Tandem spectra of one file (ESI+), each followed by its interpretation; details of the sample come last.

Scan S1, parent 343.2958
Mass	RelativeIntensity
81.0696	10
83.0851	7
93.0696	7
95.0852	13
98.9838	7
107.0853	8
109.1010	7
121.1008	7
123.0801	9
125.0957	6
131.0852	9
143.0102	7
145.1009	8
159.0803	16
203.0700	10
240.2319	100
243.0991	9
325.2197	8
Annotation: Ion formula C19H39N2O3+; adduct and structure open. Eluted at 7.9 min.
Peak formulas, by exact mass: 81.0696 C6H9+ | 83.0851 C6H11+ | 93.0696 C7H9+ | 95.0852 C7H11+ | 107.0853 C8H11+ | 109.1010 C8H13+ | 121.1008 C9H13+ | 123.0801 C8H11O+ | 125.0957 C8H13O+ | 131.0852 C10H11+ | 145.1009 C11H13+ | 159.0803 C11H11O+ | 240.2319 C15H30NO+

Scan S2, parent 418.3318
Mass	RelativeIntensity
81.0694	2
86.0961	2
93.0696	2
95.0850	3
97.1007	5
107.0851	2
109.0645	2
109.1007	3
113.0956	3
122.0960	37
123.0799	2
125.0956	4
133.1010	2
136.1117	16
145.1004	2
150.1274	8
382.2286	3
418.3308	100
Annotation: Ion formula C26H44NO3+; adduct and structure open. Eluted at 8.0 min.
Peak formulas, by exact mass: 81.0694 C6H9+ | 86.0961 C5H12N+ | 93.0696 C7H9+ | 95.0850 C7H11+ | 97.1007 C7H13+ | 107.0851 C8H11+ | 109.0645 C7H9O+ | 109.1007 C8H13+ | 113.0956 C7H13O+ | 122.0960 C8H12N+ | 123.0799 C8H11O+ | 125.0956 C8H13O+ | 133.1010 C10H13+ | 136.1117 C9H14N+ | 145.1004 C11H13+ | 150.1274 C10H16N+ | 418.3308 precursor

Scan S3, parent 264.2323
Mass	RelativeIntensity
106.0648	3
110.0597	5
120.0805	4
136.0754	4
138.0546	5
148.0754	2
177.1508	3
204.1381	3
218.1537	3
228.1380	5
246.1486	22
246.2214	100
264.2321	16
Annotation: Likely formula C17H29NO ([M+H]+, ion C17H30NO+). Eluted at 8.1 min.
Chance of each structure for C17H29NO [M+H]+: 2-(nonylamino)-1-phenylethanol, CCCCCCCCCNCC(O)c1ccccc1: 0.24 | 2-(nonan-2-ylamino)-1-phenylethanol, CCCCCCCC(C)NCC(O)c1ccccc1: 0.06 | none of these: 0.70
Peak formulas, by exact mass: 110.0597 C6H8NO+ | 120.0805 C8H10N+ | 246.2214 C17H28N+ | 264.2321 precursor

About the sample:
Acquired on: Orbitrap Fusion Lumos
Preparation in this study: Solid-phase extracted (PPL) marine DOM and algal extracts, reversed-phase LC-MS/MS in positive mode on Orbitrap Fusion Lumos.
Material: algal extract
Method: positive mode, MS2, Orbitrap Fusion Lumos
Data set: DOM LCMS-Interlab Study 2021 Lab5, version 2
